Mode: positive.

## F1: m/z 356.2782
strong (>30%): 121.064 [C8H9O+] 165.091 [C10H13O2+] 227.127 [C12H19O4+]
medium (5-30%): 133.086 139.075 [C8H11O2+]
weak (<5%): 339.234
ID: Ion formula C20H38NO4+; adduct and structure open. Estimated probability 1.00. RT = 386 s

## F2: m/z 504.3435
strong (>30%): 504.344 [precursor]
medium (5-30%): 163.015 [C5H8O4P+] 445.271 [C23H42O6P+]
weak (<5%): 125.000 [C2H6O4P+] 181.026 [C5H10O5P+] 184.073 [C5H15NO4P+] 265.252 [C18H33O+] 309.278 [C20H37O2+] 446.275
ID: Lipid LPC O-18:3 (C26H50NO6P, [M+H]+); chains and positions are not fixed. Estimated probability 0.91. RT = 470 s

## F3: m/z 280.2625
strong (>30%): 245.226 [C18H29+] 263.236 [C18H31O+] 280.263 [precursor]
medium (5-30%): 95.085 [C7H11+] 109.101 [C8H13+] 114.091 [C6H12NO+] 123.117 [C9H15+] 128.107 [C7H14NO+] 135.117 [C10H15+] 137.132 [C10H17+] 142.122 [C8H16NO+] 149.132 [C11H17+] 151.148 [C11H19+] 161.132 163.148 [C12H19+] 165.163 [C12H21+] 175.148 179.179 [C13H23+]
ID: Ion formula C18H34NO+; adduct and structure open. Estimated probability 1.00. RT = 503 s

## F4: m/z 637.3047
strong (>30%): 581.242 [C25H41O15+] 637.305 [precursor]
medium (5-30%): 337.023 [C7H13O15+] 393.086 [C11H21O15+] 525.180 [C21H33O15+]
weak (<5%): 469.117 [C17H25O15+]
ID: Best formula C29H48O15 as [M+H]+; not identified further. RT = 511 s

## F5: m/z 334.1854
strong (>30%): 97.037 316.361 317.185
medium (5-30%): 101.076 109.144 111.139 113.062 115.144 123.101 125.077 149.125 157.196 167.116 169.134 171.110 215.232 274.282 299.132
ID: No annotation. RT = 525 s

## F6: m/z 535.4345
strong (>30%): 111.044 [C6H7O2+] 143.070 [C7H11O3+] 457.403 [C31H53O2+] 467.388 [C32H51O2+] 485.398 [C32H53O3+] 517.425 [C33H57O4+] 535.435 [precursor]
medium (5-30%): 95.085 [C7H11+] 115.075 [C6H11O2+] 205.158 [C14H21O+] 237.184 [C15H25O2+] 263.237 [C18H31O+] 359.294 [C24H39O2+] 391.322 401.339 [C27H45O2+] 439.393 [C31H51O+] 499.414 [C33H55O3+] 503.409 [C32H55O4+]
ID: Best ion formula, uncertain: C33H59O5+. Estimated probability 0.75. RT = 571 s

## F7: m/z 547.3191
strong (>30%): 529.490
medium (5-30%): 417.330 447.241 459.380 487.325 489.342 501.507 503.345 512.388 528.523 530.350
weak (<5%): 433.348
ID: No annotation. RT = 697 s

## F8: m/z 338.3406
strong (>30%): 303.304 [C22H39+] 321.314 [C22H41O+] 338.341 [precursor]
medium (5-30%): 95.085 [C7H11+] 97.101 [C7H13+] 100.075 [C5H10NO+] 109.101 [C8H13+] 111.116 [C8H15+] 114.091 [C6H12NO+] 121.101 [C9H13+] 123.117 [C9H15+] 128.107 [C7H14NO+] 135.117 [C10H15+] 139.112 [C9H15O+] 142.122 [C8H16NO+] 149.132 [C11H17+] 163.148 [C12H19+] 177.163 [C13H21+]
ID: Likely formula C22H43NO ([M+H]+, ion C22H44NO+). Class: Fatty Acyls. Estimated probability 0.97. RT = 839 s

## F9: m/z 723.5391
strong (>30%): 540.474 664.466 [C36H68NNaO6P+]
medium (5-30%): 146.982 [C2H5NaO4P+]
weak (<5%): 541.476
ID: Lipid SM 34:2;O2 (C39H77N2O6P, [M+Na]+); chains and positions are not fixed. Estimated probability 0.97. RT = 983 s

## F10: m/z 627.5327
strong (>30%): 341.304 [C21H41O3+] 627.533 [precursor]
medium (5-30%): 91.054 [C7H7+] 93.069 [C7H9+] 95.085 [C7H11+] 97.101 [C7H13+] 105.069 [C8H9+] 107.085 [C8H11+] 109.101 [C8H13+] 117.070 [C9H9+] 119.085 [C9H11+] 121.101 [C9H13+] 123.117 [C9H15+] 131.085 [C10H11+] 133.101 [C10H13+] 147.117 [C11H15+] 203.179 [C15H23+] 395.315 [C24H43O4+]
ID: Ion formula C41H71O4+; adduct and structure open. Class: Glycerolipids. Estimated probability 0.96. RT = 1018 s

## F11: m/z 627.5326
strong (>30%): 95.085 [C7H11+] 341.304 [C21H41O3+] 627.533 [precursor]
medium (5-30%): 91.054 [C7H7+] 93.069 [C7H9+] 97.101 [C7H13+] 105.069 [C8H9+] 107.085 [C8H11+] 109.101 [C8H13+] 117.070 [C9H9+] 119.085 [C9H11+] 121.101 [C9H13+] 123.117 [C9H15+] 131.085 [C10H11+] 133.101 [C10H13+] 147.117 [C11H15+] 203.179 [C15H23+] 395.315 [C24H43O4+]
ID: Ion formula C41H71O4+; adduct and structure open. Class: Glycerolipids. Estimated probability 0.96. RT = 1040 s

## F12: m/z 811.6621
strong (>30%): 184.073 [C5H15NO4P+]
medium (5-30%): 185.076 186.077
ID: [M+H]+ of SM 42:3;O2, C47H91N2O6P (rule-based lipid annotation). RT = 1165 s

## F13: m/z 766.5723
strong (>30%): 184.072 [C5H15NO4P+]
medium (5-30%): 526.378 [C30H55O5P+•] 625.589 [C43H77O2+]
ID: Ion formula C44H81NO7P+; adduct and structure open. Class: Glycerophospholipids. Estimated probability 0.95. RT = 1181 s

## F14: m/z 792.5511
strong (>30%): 651.534 [C43H71O4+]
medium (5-30%): 91.054 [C7H7+] 93.069 [C7H9+] 95.085 [C7H11+] 105.070 [C8H9+] 109.101 [C8H13+] 117.070 [C9H9+] 119.085 [C9H11+] 131.085 [C10H11+] 145.101 [C11H13+] 146.982 184.073 [C5H15NO4P+] 341.305 [C21H41O3+] 354.279 [C24H36NO+] 733.513 [C43H74O7P+]
weak (<5%): 97.101 [C7H13+] 133.101 [C10H13+] 609.521
ID: Ion formula C45H79NO8P+; adduct and structure open. Class: Glycerophospholipids. Estimated probability 0.99. RT = 1248 s

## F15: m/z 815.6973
strong (>30%): 184.073 [C5H15NO4P+]
medium (5-30%): 146.981 376.393 [C26H50N+] 691.597 [C40H84O6P+]
ID: Lipid SM 42:1;O2 (C47H95N2O6P, [M+H]+); chains and positions are not fixed. Estimated probability 0.96. RT = 1442 s

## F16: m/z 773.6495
strong (>30%): 264.268 [C18H34N+] 614.622 [C42H80NO+] 632.633 [C42H82NO2+]
medium (5-30%): 184.073 [C5H15NO4P+] 392.388 [C26H50NO+]
ID: Ion formula C44H90N2O6P+; adduct and structure open. Class: Organic phosphoric acids and derivatives. Estimated probability 1.00. RT = 1464 s

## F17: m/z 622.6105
strong (>30%): 236.237 [C16H30N+] 264.268 [C18H34N+] 282.279 [C18H36NO+]
medium (5-30%): 95.085 [C7H11+] 97.065 [C6H9O+] 107.890 130.974 155.193 169.967 181.086 189.164 [C14H21+] 252.268 [C17H34N+] 300.288 [C18H38NO2+] 324.690 415.786 500.918 514.369 622.610 [precursor]
ID: Level 3: Cer 40:1;O2 | C40H79NO3 | [M+H]+. RT = 1473 s

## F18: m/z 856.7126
strong (>30%): 184.072 [C5H15NO4P+]
medium (5-30%): 796.796 838.868
ID: [M+H]+ of PC O-42:2, C50H98NO7P (rule-based lipid annotation). Only the total of carbons and double bonds is known. RT = 1486 s

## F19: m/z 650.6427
strong (>30%): 284.294 [C18H38NO+] 632.633 [C42H82NO2+]
medium (5-30%): 264.268 [C18H34N+] 266.284 [C18H36N+] 282.279 [C18H36NO+] 300.289 [C18H38NO2+] 302.305 [C18H40NO2+] 614.622 [C42H80NO+] 650.643 [precursor]
ID: Ion formula C42H84NO3+; adduct and structure open. Estimated probability 1.00. RT = 1490 s

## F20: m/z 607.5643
strong (>30%): 607.564 [precursor]
medium (5-30%): 95.085 [C7H11+] 97.101 [C7H13+] 109.101 [C8H13+] 111.116 [C8H15+] 123.117 [C9H15+] 137.132 [C10H17+] 267.268 [C18H35O+] 495.265
weak (<5%): 125.132 [C9H17+] 151.148 [C11H19+] 165.164 [C12H21+] 179.180 [C13H23+] 249.257 [C18H33+] 439.202 551.328
ID: Ion formula C39H75O4+; adduct and structure open. Estimated probability 1.00. RT = 1506 s

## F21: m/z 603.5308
strong (>30%): 95.085 [C7H11+] 97.101 [C7H13+] 109.101 [C8H13+] 121.101 [C9H13+] 123.117 [C9H15+] 135.117 [C10H15+] 149.132 [C11H17+] 265.252 [C18H33O+] 603.531 [precursor]
medium (5-30%): 93.070 [C7H9+] 96.088 107.085 [C8H11+] 111.117 [C8H15+] 137.132 [C10H17+] 163.148 [C12H19+] 247.242 [C18H31+] 263.237 264.240
ID: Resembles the [M+H-H2O]+ spectrum of DG 34:1 (m/z 577.5190); the precursor differs by +C2H2. Ion formula C39H71O4+. The scaffold is a hypothesis. RT = 1666 s

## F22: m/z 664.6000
strong (>30%): 369.351 [C27H45+] 608.452
medium (5-30%): 552.401 607.539 647.636
ID: cholesteryl ester; CE 18:3; C45H74O2; [M+NH4]+. RT = 1683 s

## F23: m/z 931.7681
strong (>30%): 931.771 [precursor]
medium (5-30%): 605.550 [C39H73O4+] 625.517 627.532 647.500 [C41H68NaO4+] 648.504 649.515 650.519
weak (<5%): 95.085 [C7H11+] 265.252 [C18H33O+] 327.229 [C20H32NaO2+] 339.289 [C21H39O3+] 341.305 [C21H41O3+] 603.534 [C39H71O4+] 606.553 626.522 628.536 675.532 [C43H72NaO4+]
ID: Likely formula C59H104O6 ([M+Na]+, ion C59H104NaO6+). Class: Glycerolipids. Estimated probability 0.97. RT = 1687 s

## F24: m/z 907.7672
strong (>30%): 907.771 [precursor]
medium (5-30%): 601.518 [C39H69O4+] 603.533 [C39H71O4+] 604.537 605.549 [C39H73O4+] 623.500 [C39H68NaO4+] 625.515 [C39H70NaO4+] 626.519 627.531
weak (<5%): 95.085 [C7H11+] 109.101 [C8H13+] 135.117 [C10H15+] 265.252 [C18H33O+] 602.521 606.552 624.503 628.535 651.530 [C41H72NaO4+]
ID: Likely formula C57H104O6 ([M+Na]+, ion C57H104NaO6+). Estimated probability 0.98. RT = 1699 s

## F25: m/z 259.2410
strong (>30%): 259.241 [precursor]
medium (5-30%): 133.101 [C10H13+] 147.117 [C11H15+]
weak (<5%): 95.085 [C7H11+] 105.069 [C8H9+] 107.085 [C8H11+] 109.101 [C8H13+] 119.085 [C9H11+] 121.101 [C9H13+] 123.117 [C9H15+] 135.117 [C10H15+] 149.132 [C11H17+] 161.132 [C12H17+] 163.148 [C12H19+] 175.148 [C13H19+] 177.163 [C13H21+] 189.163 [C14H21+] 203.179 [C15H23+]
ID: Ion formula C19H31+; adduct and structure open. Estimated probability 0.95. RT = 1718 s

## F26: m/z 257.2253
strong (>30%): 257.226 [precursor]
medium (5-30%): 109.101 [C8H13+] 135.117 [C10H15+] 147.117 [C11H15+] 149.132 [C11H17+] 161.132 [C12H17+] 175.148 [C13H19+] 201.163 [C15H21+]
weak (<5%): 95.085 [C7H11+] 105.070 [C8H9+] 107.085 [C8H11+] 121.101 [C9H13+] 123.117 [C9H15+] 133.101 [C10H13+] 163.148 [C12H19+] 173.132 [C13H17+] 187.148 [C14H19+] 215.180 [C16H23+]
ID: Ion formula C19H29+; adduct and structure open. Class: Steroids and steroid derivatives. Estimated probability 1.00. RT = 1763 s

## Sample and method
MS platform: LTQ Velos ETD
Run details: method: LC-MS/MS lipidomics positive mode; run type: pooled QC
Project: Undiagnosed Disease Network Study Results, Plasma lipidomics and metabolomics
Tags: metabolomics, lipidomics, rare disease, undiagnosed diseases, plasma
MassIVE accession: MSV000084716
